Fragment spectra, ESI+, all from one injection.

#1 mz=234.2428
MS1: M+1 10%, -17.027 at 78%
[57.0338,94] C3H5O+ (loss of C10H27NO),[57.0703,376] C4H9+ (loss of C9H23NO2),[59.0495,999] C3H7O+ (loss of C10H25NO),[62.9007,51],[68.9293,41],[71.0859,299] C5H11+ (loss of C8H21NO2),[73.0288,431],[85.1015,267] C6H13+ (loss of C7H19NO2),[149.9987,78],[150.0069,52],[159.8690,48],[160.0289,47],[188.0923,104]
Assignment: Likely formula C13H28O2 ([M+NH4]+, ion C13H32NO2+). Likely class: Organooxygen compounds. Confidence 0.92. It comes off at 3.6 min. Collision energy 35.

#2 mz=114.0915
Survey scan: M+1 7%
[55.0180,24] C3H3O+ (loss of C3H9N),[55.0544,65] C4H7+ (loss of C2H5NO),[69.0703,116] C5H9+ (loss of CH3NO),[72.0812,17] C4H10N+ (loss of C2H2O),[79.0547,124] C6H7+ (loss of H2O + NH3),[95.0496,30],[96.0811,74] C6H10N+ (loss of H2O),[97.0652,30] C6H9O+ (loss of NH3),[114.0919,999] C6H12NO+ (precursor)
Assignment: The ion is C6H12NO+. Confidence 1.00. It comes off at 3.5 min. Collision energy 35.

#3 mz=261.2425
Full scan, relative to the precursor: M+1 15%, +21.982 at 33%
[57.0702,397] C4H9+,[59.0495,999] C3H7O+,[71.0859,264] C5H11+ (loss of C10H22O3),[83.0859,25],[85.1016,253] C6H13+ (loss of C9H20O3),[103.0759,393] C5H11O2+ (loss of C10H22O),[130.0551,26],[130.0613,21],[203.8237,23],[214.7991,24],[215.0216,30]
Assignment: Likely formula C15H32O3 ([M+H]+, ion C15H33O3+). Likely class: Organooxygen compounds. Confidence 0.97. It comes off at 3.4 min. Collision energy 35.
Chance of each structure for C15H32O3 [M+H]+: 45% 1-[2-(2-methoxyethoxy)ethoxy]decane, CCCCCCCCCCOCCOCCOC | 55% not listed

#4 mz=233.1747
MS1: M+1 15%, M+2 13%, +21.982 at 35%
[54.9191,48],[57.0339,999] C3H5O+ (loss of C9H20O3),[59.0495,307] C3H7O+ (loss of C9H18O3),[62.9685,49],[81.0703,70] C6H9+ (loss of C6H16O4),[178.8872,58]
Assignment: The ion is C12H25O4+. Confidence 0.98. It comes off at 3.5 min. Collision energy 35.
Chance of each structure: 5% C=CCOCC(C)OCC(C)OCC(C)O as [M+H]+ | 5% Tetrapropylene glycol, CC(O)COC(C)COC(C)COC(C)CO as [M+H-H2O]+ | 90% not listed

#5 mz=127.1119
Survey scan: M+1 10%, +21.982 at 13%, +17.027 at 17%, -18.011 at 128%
[55.0545,191] C4H7+ (loss of C4H8O),[57.0338,268] C3H5O+ (loss of C5H10),[67.0547,765] C5H7+ (loss of C3H8O),[69.0703,645] C5H9+ (loss of C3H6O),[71.0495,346] C4H7O+ (loss of C4H8),[79.0546,277] C6H7+ (loss of C2H8O),[81.0702,394] C6H9+ (loss of C2H6O),[85.0652,204] C5H9O+ (loss of C3H6),[109.1017,999] C8H13+ (loss of H2O),[110.8782,126],[113.0192,174],[127.1119,158] C8H15O+ (precursor)
Assignment: Likely formula C8H14O ([M+H]+, ion C8H15O+). Confidence 0.92. It comes off at 3.4 min. Collision energy 35.

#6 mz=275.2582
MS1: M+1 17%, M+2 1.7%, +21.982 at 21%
[57.0338,32],[57.0703,445] C4H9+,[59.0495,999] C3H7O+,[69.0701,42] C5H9+,[71.0860,395] C5H11+,[83.0859,15],[85.1017,319] C6H13+ (loss of C10H22O3),[100.0240,10],[117.0913,37],[145.0731,10],[185.8941,10]
Assignment: Likely formula C16H34O3 ([M+H]+, ion C16H35O3+). Confidence 0.99. It comes off at 3.6 min. Collision energy 35.
Chance of each structure for C16H34O3 [M+H]+: 11% 1-(1-decoxypropan-2-yloxy)propan-2-ol, CCCCCCCCCCOCC(C)OCC(C)O | 8% CC(C)CCCC(C)CCOCC(C)OCC(C)O (in silico) | 81% not listed

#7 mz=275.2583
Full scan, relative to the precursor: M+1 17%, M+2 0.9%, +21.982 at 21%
[50.0062,11],[55.0545,12],[57.0337,18],[57.0702,409] C4H9+,[59.0495,999] C3H7O+,[69.0701,40],[71.0859,409] C5H11+,[83.0857,27],[85.1017,303] C6H13+ (loss of C10H22O3),[117.0916,27],[233.8976,12]
Assignment: Likely formula C16H34O3 ([M+H]+, ion C16H35O3+). Confidence 0.99. It comes off at 3.5 min. Collision energy 35.
Chance of each structure for C16H34O3 [M+H]+: 11% 1-(1-decoxypropan-2-yloxy)propan-2-ol, CCCCCCCCCCOCC(C)OCC(C)O | 8% CC(C)CCCC(C)CCOCC(C)OCC(C)O (in silico) | 81% not listed

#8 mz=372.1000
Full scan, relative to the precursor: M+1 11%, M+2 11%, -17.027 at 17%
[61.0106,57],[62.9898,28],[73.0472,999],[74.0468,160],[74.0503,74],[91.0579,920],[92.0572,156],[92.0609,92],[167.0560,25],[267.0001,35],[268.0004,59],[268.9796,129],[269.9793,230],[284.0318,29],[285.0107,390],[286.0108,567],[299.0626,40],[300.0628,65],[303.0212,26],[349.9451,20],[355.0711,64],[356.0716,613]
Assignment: Unknown. It comes off at 3.5 min. Collision energy 35.

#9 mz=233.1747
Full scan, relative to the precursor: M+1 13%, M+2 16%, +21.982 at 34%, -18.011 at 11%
[57.0339,999] C3H5O+ (loss of C9H20O3),[58.9401,51],[59.0495,464] C3H7O+ (loss of C9H18O3),[62.0044,52],[74.0093,56],[81.0702,66] C6H9+ (loss of C6H16O4),[98.8569,54],[99.9305,57],[106.9881,65],[135.1111,62],[179.1616,66]
Assignment: The ion is C12H25O4+. Confidence 0.98. It comes off at 3.6 min. Collision energy 35.
Chance of each structure: 5% C=CCOCC(C)OCC(C)OCC(C)O as [M+H]+ | 5% Tetrapropylene glycol, CC(O)COC(C)COC(C)COC(C)CO as [M+H-H2O]+ | 90% not listed

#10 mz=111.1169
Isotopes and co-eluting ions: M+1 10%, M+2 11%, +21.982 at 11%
[69.0701,999] C5H9+ (loss of C3H6),[93.0702,417]
Assignment: The ion is C8H15+. Confidence 1.00. It comes off at 3.6 min. Collision energy 35.

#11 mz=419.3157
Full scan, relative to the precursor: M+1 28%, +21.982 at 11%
[57.0702,303] C4H9+,[71.0859,568] C5H11+,[85.1017,309] C6H13+,[149.0238,999] C8H5O3+,[249.7417,52],[275.3058,55]
Assignment: Level 4: C26H42O4 | [M+H]+. It comes off at 3.5 min. Collision energy 35.

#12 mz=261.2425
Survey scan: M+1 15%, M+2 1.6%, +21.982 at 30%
[54.0617,25],[57.0702,448] C4H9+,[59.0495,999] C3H7O+,[71.0860,315] C5H11+ (loss of C10H22O3),[85.1017,190] C6H13+ (loss of C9H20O3),[88.8872,25],[103.0759,372] C5H11O2+ (loss of C10H22O)
Assignment: Likely formula C15H32O3 ([M+H]+, ion C15H33O3+). Confidence 0.97. It comes off at 3.5 min. Collision energy 35.
Chance of each structure for C15H32O3 [M+H]+: 45% 1-[2-(2-methoxyethoxy)ethoxy]decane, CCCCCCCCCCOCCOCCOC | 55% not listed

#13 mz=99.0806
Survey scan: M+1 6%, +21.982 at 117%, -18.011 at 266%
[55.0545,188] C4H7+ (loss of C2H4O),[61.0381,78],[79.0547,480],[81.0704,999] C6H9+ (loss of H2O),[89.0471,74],[99.0807,305] C6H11O+ (precursor)
Assignment: Likely formula C6H10O ([M+H]+, ion C6H11O+). Confidence 0.77. It comes off at 3.5 min. Collision energy 35.
Chance of each structure for C6H10O [M+H]+: 21% Cyclohexanone, O=C1CCCCC1 | 8% 3-methylcyclopentanone, CC1CCC(=O)C1 | 7% 4-hexen-3-one, CC=CC(=O)CC | 64% not listed

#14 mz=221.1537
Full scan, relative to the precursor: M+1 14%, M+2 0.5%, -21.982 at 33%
[55.0546,310] C4H7+ (loss of C10H14O2),[57.0703,999] C4H9+ (loss of C10H12O2),[67.0547,425] C5H7+ (loss of C9H14O2),[69.0704,257] C5H9+ (loss of C9H12O2),[79.0547,210] C6H7+ (loss of C8H14O2),[81.0703,365] C6H9+ (loss of C8H12O2),[83.0860,402] C6H11+ (loss of C8H10O2),[91.0547,275] C7H7+ (loss of C7H14O2),[105.0703,254] C8H9+ (loss of C6H12O2),[107.0860,327] C8H11+ (loss of C6H10O2),[109.0653,208] C7H9O+ (loss of C7H12O),[109.1017,771] C8H13+ (loss of C6H8O2),[111.0810,791] C7H11O+ (loss of C7H10O),[119.0862,360] C9H11+ (loss of C5H10O2),[121.0654,438] C8H9O+ (loss of C6H12O),[133.1019,323] C10H13+ (loss of C4H8O2),[137.0966,692] C9H13O+ (loss of C5H8O),[153.0915,369] C9H13O2+ (loss of C5H8),[165.0918,501] C10H13O2+ (loss of C4H8),[175.1486,428] C13H19+ (loss of CH2O2),[193.1594,721] C13H21O+ (loss of CO),[221.1546,290] C14H21O2+ (precursor)
Assignment: The ion is C14H21O2+. Confidence 1.00. It comes off at 3.4 min. Collision energy 35.

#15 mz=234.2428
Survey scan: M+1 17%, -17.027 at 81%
[57.0338,57] C3H5O+ (loss of C10H27NO),[57.0703,470] C4H9+ (loss of C9H23NO2),[59.0495,999] C3H7O+ (loss of C10H25NO),[63.9380,46],[71.0859,277] C5H11+ (loss of C8H21NO2),[73.0288,245],[85.1017,215] C6H13+ (loss of C7H19NO2),[86.1097,44],[87.0423,50],[116.9999,52],[137.1490,48],[161.1302,45],[165.9782,61],[177.0613,44],[188.0922,112]
Assignment: Likely formula C13H28O2 ([M+NH4]+, ion C13H32NO2+). Likely class: Organooxygen compounds. Confidence 0.91. It comes off at 3.4 min. Collision energy 35.

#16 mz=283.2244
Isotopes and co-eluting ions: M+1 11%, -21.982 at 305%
[69.0703,90] C5H9+,[71.0859,87] C5H11+,[74.0623,62],[83.0857,85] C6H11+,[94.1262,66],[95.0861,65] C7H11+ (loss of C8H21NaO3),[115.0539,70],[230.1337,76],[283.2255,999] C15H32NaO3+ (precursor)
Assignment: Likely formula C15H32O3 ([M+Na]+, ion C15H32NaO3+). Likely class: Organooxygen compounds. Another ion of the same compound would help confirm this. Confidence 0.90. It comes off at 3.4 min. Collision energy 35.

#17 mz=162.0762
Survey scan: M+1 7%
[64.0152,15],[70.0656,109] C4H8N+ (loss of C2H4O4),[73.0289,999] C3H5O2+ (loss of C3H7NO2),[84.9601,24],[87.0445,19],[116.0712,202] C5H10NO2+ (loss of CH2O2),[162.0765,49] C6H12NO4+ (precursor)
Assignment: The ion is C6H12NO4+. Confidence 0.99. It comes off at 3.5 min. Collision energy 35.

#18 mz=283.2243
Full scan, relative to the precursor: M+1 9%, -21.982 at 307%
[55.0543,75] C4H7+,[57.0702,75] C4H9+,[69.0702,114] C5H9+,[71.0861,97] C5H11+,[81.0702,76] C6H9+,[101.9484,77],[150.1377,64],[281.2858,73],[283.2253,999] C15H32NaO3+ (precursor)
Assignment: Likely formula C15H32O3 ([M+Na]+, ion C15H32NaO3+). Likely class: Organooxygen compounds. Another ion of the same compound would help confirm this. Confidence 0.90. It comes off at 3.6 min. Collision energy 35.

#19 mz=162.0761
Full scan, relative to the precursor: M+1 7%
[55.9809,15],[68.9622,19],[70.0655,133] C4H8N+ (loss of C2H4O4),[73.0288,999] C3H5O2+ (loss of C3H7NO2),[84.9599,19],[87.0443,31],[98.8907,16],[111.9275,21],[116.0711,272] C5H10NO2+ (loss of CH2O2),[129.9000,18],[162.0769,33] C6H12NO4+ (precursor)
Assignment: The ion is C6H12NO4+. Confidence 0.99. It comes off at 3.5 min. Collision energy 35.

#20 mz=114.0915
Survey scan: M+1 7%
[55.0181,22] C3H3O+ (loss of C3H9N),[55.0545,54] C4H7+ (loss of C2H5NO),[64.0268,17],[67.0546,19] C5H7+ (loss of CH5NO),[69.0703,122] C5H9+ (loss of CH3NO),[72.0150,18],[72.0811,31] C4H10N+ (loss of C2H2O),[72.9883,17],[79.0547,172] C6H7+ (loss of H2O + NH3),[96.0811,82] C6H10N+ (loss of H2O),[97.0651,21] C6H9O+ (loss of NH3),[114.0919,999] C6H12NO+ (precursor)
Assignment: The ion is C6H12NO+. Confidence 1.00. It comes off at 3.4 min. Collision energy 35.

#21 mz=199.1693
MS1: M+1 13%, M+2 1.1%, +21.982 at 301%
[52.0485,25],[55.0546,134] C4H7+ (loss of C8H16O2),[57.0701,54] C4H9+ (loss of C8H14O2),[62.0288,22],[67.0545,34],[69.0703,999] C5H9+ (loss of C7H14O2),[71.0493,42] C4H7O+ (loss of C8H16O),[74.0967,68],[79.0542,31],[81.0702,23],[83.0858,75] C6H11+ (loss of C6H12O2),[93.0702,27],[107.0858,25],[111.1174,345] C8H15+ (loss of C4H8O2),[114.9704,25],[126.0878,23],[174.9855,48],[184.9700,32]
Assignment: The ion is C12H23O2+. Confidence 1.00. It comes off at 3.5 min. Collision energy 35.

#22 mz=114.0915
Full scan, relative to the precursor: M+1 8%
[53.9144,17],[55.0545,66] C4H7+ (loss of C2H5NO),[67.0546,23] C5H7+ (loss of CH5NO),[68.0496,23] C4H6N+ (loss of C2H6O),[69.0703,176] C5H9+ (loss of CH3NO),[79.0547,157] C6H7+ (loss of H2O + NH3),[79.9250,20],[86.0604,21] C4H8NO+ (loss of C2H4),[95.0494,23],[96.0811,74] C6H10N+ (loss of H2O),[114.0919,999] C6H12NO+ (precursor)
Assignment: The ion is C6H12NO+. Confidence 1.00. It comes off at 3.6 min. Collision energy 35.

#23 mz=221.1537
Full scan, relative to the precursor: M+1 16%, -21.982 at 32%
[55.0546,453] C4H7+ (loss of C10H14O2),[57.0702,999] C4H9+ (loss of C10H12O2),[67.0547,548] C5H7+ (loss of C9H14O2),[69.0703,387] C5H9+ (loss of C9H12O2),[81.0703,487] C6H9+ (loss of C8H12O2),[83.0860,487] C6H11+ (loss of C8H10O2),[91.0547,379] C7H7+ (loss of C7H14O2),[93.0704,284] C7H9+ (loss of C7H12O2),[105.0705,347] C8H9+ (loss of C6H12O2),[107.0861,417] C8H11+ (loss of C6H10O2),[109.0653,277] C7H9O+ (loss of C7H12O),[109.1017,848] C8H13+ (loss of C6H8O2),[111.0810,891] C7H11O+ (loss of C7H10O),[119.0861,465] C9H11+ (loss of C5H10O2),[121.0653,645] C8H9O+ (loss of C6H12O),[133.1018,309] C10H13+ (loss of C4H8O2),[137.0968,862] C9H13O+ (loss of C5H8O),[153.0917,439] C9H13O2+ (loss of C5H8),[165.0916,558] C10H13O2+ (loss of C4H8),[175.1488,511] C13H19+ (loss of CH2O2),[193.1593,895] C13H21O+ (loss of CO),[221.1547,331] C14H21O2+ (precursor)
Assignment: The ion is C14H21O2+. Confidence 1.00. It comes off at 3.6 min. Collision energy 35.

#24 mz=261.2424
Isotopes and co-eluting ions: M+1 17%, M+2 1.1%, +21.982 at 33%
[57.0703,337] C4H9+,[59.0495,999] C3H7O+,[71.0860,268] C5H11+ (loss of C10H22O3),[72.0811,24],[85.1017,139] C6H13+ (loss of C9H20O3),[103.0759,331] C5H11O2+ (loss of C10H22O),[110.9598,21],[114.9755,19],[121.0863,23],[143.1178,27],[156.8184,21],[229.0957,20]
Assignment: Likely formula C15H32O3 ([M+H]+, ion C15H33O3+). Confidence 0.97. It comes off at 3.6 min. Collision energy 35.
Chance of each structure for C15H32O3 [M+H]+: 45% 1-[2-(2-methoxyethoxy)ethoxy]decane, CCCCCCCCCCOCCOCCOC | 55% not listed

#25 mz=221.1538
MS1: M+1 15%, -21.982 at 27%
[55.0546,333] C4H7+ (loss of C10H14O2),[57.0702,999] C4H9+ (loss of C10H12O2),[67.0546,339] C5H7+ (loss of C9H14O2),[69.0702,327] C5H9+ (loss of C9H12O2),[79.0547,232] C6H7+ (loss of C8H14O2),[81.0703,437] C6H9+ (loss of C8H12O2),[83.0860,388] C6H11+ (loss of C8H10O2),[91.0547,257] C7H7+ (loss of C7H14O2),[105.0704,206] C8H9+ (loss of C6H12O2),[107.0861,371] C8H11+ (loss of C6H10O2),[109.1017,862] C8H13+ (loss of C6H8O2),[111.0810,823] C7H11O+ (loss of C7H10O),[119.0860,401] C9H11+ (loss of C5H10O2),[121.0653,468] C8H9O+ (loss of C6H12O),[133.1017,382] C10H13+ (loss of C4H8O2),[135.0809,225] C9H11O+ (loss of C5H10O),[137.0966,707] C9H13O+ (loss of C5H8O),[153.0915,358] C9H13O2+ (loss of C5H8),[165.0917,422] C10H13O2+ (loss of C4H8),[175.1488,376] C13H19+ (loss of CH2O2),[193.1593,819] C13H21O+ (loss of CO),[221.1545,267] C14H21O2+ (precursor)
Assignment: The ion is C14H21O2+. Confidence 1.00. It comes off at 3.5 min. Collision energy 35.

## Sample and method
Sample origin: Vibrio cholerae
Instrument: Thermo Fusion Orbitrap
Method: rp pos
Strain: N16961 background
Material: bacterial cells
Sample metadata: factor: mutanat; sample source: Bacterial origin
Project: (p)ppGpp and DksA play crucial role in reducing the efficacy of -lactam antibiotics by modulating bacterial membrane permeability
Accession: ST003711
